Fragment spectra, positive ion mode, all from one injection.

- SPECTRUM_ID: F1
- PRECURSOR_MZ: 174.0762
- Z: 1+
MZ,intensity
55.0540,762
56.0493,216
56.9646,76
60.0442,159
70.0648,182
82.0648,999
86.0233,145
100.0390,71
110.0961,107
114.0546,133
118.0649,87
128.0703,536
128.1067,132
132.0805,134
Ion C7H12NO4+, likely [M+H]+ of C7H11NO4; structure open. Confidence 0.84. Elutes at 54 s.
Peak assignments: 55.0540: C4H7+; 56.0493: C3H6N+; 60.0442: C2H6NO+; 70.0648: C4H8N+; 82.0648: C5H8N+ (C2H4O4 lost); 86.0233: C3H4NO2+ (C4H8O2 lost); 100.0390: C4H6NO2+ (C3H6O2 lost); 114.0546: C5H8NO2+ (C2H4O2 lost); 128.0703: C6H10NO2+ (CH2O2 lost)

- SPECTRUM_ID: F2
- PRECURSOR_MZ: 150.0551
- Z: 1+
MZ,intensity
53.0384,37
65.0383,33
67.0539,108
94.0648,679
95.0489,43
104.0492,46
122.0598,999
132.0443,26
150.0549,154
The ion is C8H8NO2+. Confidence 1.00. Elutes at 54 s.
Peak assignments: 67.0539: C5H7+ (C3HNO2 lost); 94.0648: C6H8N+ (C2O2 lost); 95.0489: C6H7O+ (C2HNO lost); 104.0492: C7H6N+ (CH2O2 lost); 122.0598: C7H8NO+ (CO lost); 150.0549: precursor

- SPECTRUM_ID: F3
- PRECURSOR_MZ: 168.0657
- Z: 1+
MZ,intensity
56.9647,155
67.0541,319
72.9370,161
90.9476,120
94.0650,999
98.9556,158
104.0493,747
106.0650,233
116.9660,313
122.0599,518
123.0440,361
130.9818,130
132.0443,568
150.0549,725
Ion C8H10NO3+, likely [M+H]+ of C8H9NO3; structure open. Confidence 0.82. Elutes at 54 s.
Peak assignments: 67.0541: C5H7+; 94.0650: C6H8N+ (C2H2O3 lost); 104.0493: C7H6N+ (CH2O2 + H2O lost); 106.0650: C7H8N+ (CH2O3 lost); 122.0599: C7H8NO+ (CH2O2 lost); 123.0440: C7H7O2+ (CH3NO lost); 132.0443: C8H6NO+ (2 H2O lost); 150.0549: C8H8NO2+ (H2O lost)
Chance of each structure for C8H9NO3 [M+H]+: 2-Amino-1-(3,4-dihydroxyphenyl)ethanone, NCC(=O)c1ccc(O)c(O)c1, p=0.06; 3,5,6-trihydroxyindoline, Oc1cc2c(cc1O)C(O)CN2, p=0.04; 2-[(3S,4S)-3,4-dihydroxy-6-oxocyclohexen-1-yl]acetonitrile, N#CCC1=CC(O)C(O)CC1=O, p=0.04; none of these, p=0.86

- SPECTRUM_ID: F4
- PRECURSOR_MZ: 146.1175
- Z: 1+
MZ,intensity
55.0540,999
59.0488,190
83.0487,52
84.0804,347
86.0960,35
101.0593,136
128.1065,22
The ion is C7H16NO2+. Confidence 1.00. Elutes at 55 s.
Peak assignments: 55.0540: C4H7+ (C3H9NO2 lost); 59.0488: C3H7O+ (C4H9NO lost); 83.0487: C5H7O+ (C2H9NO lost); 84.0804: C5H10N+ (C2H6O2 lost); 101.0593: C5H9O2+ (C2H7N lost)

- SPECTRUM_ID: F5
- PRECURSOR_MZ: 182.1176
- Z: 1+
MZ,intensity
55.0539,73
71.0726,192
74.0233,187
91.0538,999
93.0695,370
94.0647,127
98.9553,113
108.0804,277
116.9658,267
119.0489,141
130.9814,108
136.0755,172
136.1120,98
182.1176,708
The ion is C10H16NO2+. Confidence 1.00. Elutes at 55 s.
Peak assignments: 55.0539: C4H7+; 74.0233: C2H4NO2+; 91.0538: C7H7+ (C3H9NO2 lost); 93.0695: C7H9+ (C3H7NO2 lost); 94.0647: C6H8N+ (C4H8O2 lost); 108.0804: C7H10N+ (C3H6O2 lost); 119.0489: C8H7O+ (C2H9NO lost); 136.0755: C8H10NO+ (C2H6O lost); 136.1120: C9H14N+ (CH2O2 lost); 182.1176: precursor

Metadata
Sample origin: Piper fimbriulatum
Study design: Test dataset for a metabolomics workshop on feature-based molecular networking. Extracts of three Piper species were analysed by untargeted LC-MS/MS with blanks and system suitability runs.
Run details: method: Orbitrap ID-X, LC-MS/MS
Dataset: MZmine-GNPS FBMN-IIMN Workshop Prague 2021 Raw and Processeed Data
Keywords: Workshop, Test-Data, Non-targeted LC-MS/MS, Pepper
